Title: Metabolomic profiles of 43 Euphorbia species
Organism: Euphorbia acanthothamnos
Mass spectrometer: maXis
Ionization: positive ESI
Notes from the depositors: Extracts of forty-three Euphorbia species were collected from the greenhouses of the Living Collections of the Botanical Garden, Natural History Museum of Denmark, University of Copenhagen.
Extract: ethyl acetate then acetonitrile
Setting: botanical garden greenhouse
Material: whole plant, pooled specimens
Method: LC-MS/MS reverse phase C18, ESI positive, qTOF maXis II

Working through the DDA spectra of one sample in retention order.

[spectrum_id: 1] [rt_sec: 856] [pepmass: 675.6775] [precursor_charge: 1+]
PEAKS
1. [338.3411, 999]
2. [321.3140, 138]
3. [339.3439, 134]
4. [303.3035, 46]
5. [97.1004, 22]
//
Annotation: Composition C44H87N2O2+; not identified further. Class: Fatty Acyls.
Assigned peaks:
- 338.3411 C22H44NO+
- 321.3140 C22H41O+
- 303.3035 C22H39+

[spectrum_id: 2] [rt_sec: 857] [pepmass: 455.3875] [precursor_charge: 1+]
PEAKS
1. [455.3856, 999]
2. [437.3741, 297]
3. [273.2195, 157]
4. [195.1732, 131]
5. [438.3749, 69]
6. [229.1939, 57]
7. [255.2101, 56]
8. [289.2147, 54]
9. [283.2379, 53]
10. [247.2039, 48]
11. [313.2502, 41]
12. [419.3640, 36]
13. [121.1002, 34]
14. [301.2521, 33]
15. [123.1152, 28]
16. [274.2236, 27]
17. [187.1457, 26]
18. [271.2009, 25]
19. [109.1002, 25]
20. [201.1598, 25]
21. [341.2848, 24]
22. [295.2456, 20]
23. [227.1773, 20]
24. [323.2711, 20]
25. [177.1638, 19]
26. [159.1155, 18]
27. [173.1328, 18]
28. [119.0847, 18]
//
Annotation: Composition C31H51O2+; not identified further.
Assigned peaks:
- 455.3856 C31H51O2+ precursor
- 437.3741 C31H49O+ (H2O lost)
- 419.3640 C31H47+ (2 H2O lost)
- 323.2711 C24H35+
- 313.2502 C22H33O+
- 289.2147 C19H29O2+
- 273.2195 C19H29O+
- 255.2101 C19H27+
- 247.2039 C17H27O+
- 229.1939 C17H25+
- 227.1773 C17H23+
- 195.1732 C13H23O+
- 159.1155 C12H15+
- 123.1152 C9H15+
- 119.0847 C9H11+
- 109.1002 C8H13+

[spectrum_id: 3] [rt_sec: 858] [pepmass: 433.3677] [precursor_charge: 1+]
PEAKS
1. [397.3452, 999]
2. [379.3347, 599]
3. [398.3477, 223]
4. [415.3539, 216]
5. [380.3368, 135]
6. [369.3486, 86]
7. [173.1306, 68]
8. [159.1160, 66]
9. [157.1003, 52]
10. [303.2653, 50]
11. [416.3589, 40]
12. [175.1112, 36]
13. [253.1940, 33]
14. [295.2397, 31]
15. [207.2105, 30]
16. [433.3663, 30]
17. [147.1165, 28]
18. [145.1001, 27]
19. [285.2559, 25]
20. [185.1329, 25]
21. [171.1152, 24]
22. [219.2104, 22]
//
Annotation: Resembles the [M+H]+ spectrum of cholestan-6-oxo-3,5-diol (LMST01010126) (CC(C)CCCC(C)C1CCC2C3CC(=O)C4(O)CC(O)CCC4(C)C3CCC12C, m/z 419.3520); the precursor differs by +CH2. (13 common, 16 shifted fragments) Ion C28H49O3+, neutral C28H48O3. The link is tentative.
Assigned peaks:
- 433.3663 C28H49O3+ precursor
- 415.3539 C28H47O2+ (H2O lost)
- 397.3452 C28H45O+ (2 H2O lost)
- 379.3347 C28H43+ (3 H2O lost)
- 369.3486 C27H45+ (CH2O2 + H2O lost)
- 175.1112 C12H15O+
- 173.1306 C13H17+
- 171.1152 C13H15+
- 159.1160 C12H15+
- 157.1003 C12H13+
- 147.1165 C11H15+
- 145.1001 C11H13+
